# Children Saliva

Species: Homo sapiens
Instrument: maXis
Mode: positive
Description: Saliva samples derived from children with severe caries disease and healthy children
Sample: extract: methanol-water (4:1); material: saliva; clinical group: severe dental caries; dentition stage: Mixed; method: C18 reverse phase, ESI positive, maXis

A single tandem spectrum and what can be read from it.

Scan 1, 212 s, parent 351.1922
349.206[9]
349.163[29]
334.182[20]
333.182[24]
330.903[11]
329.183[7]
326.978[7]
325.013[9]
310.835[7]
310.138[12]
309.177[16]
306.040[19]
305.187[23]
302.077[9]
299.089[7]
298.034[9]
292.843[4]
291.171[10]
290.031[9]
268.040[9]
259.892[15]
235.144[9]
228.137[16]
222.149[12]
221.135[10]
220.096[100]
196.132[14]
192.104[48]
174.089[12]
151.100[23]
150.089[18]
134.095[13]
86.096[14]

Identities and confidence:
1 (351.1922): C18H27N2O5+; most likely C18H26N2O5 as [M+H]+. No structure assigned.
Assigned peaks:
- 333.182 C18H25N2O4+ (H2O lost)
- 305.187 C17H25N2O3+ (CH2O2 lost)
- 291.171 C16H23N2O3+ (C2H4O2 lost)
- 235.144 C13H19N2O2+ (C5H8O3 lost)
- 228.137 C15H18NO+ (C3H9NO4 lost)
- 222.149 C13H20NO2+ (C5H7NO3 lost)
- 220.096 C12H14NO3+ (C6H13NO2 lost)
- 196.132 C11H18NO2+ (C7H9NO3 lost)
- 151.100 C9H13NO+•
- 134.095 C9H12N+
- 86.096 C5H12N+
Structure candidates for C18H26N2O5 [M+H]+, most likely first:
- 0.18 COc1cc2c(cc1OC)CN(C(=O)NC(CC(C)C)C(=O)O)CC2
- 0.05 CCC(C)C(NC(=O)N1CCc2cc(OC)c(OC)cc2C1)C(=O)O
- 0.77 not listed
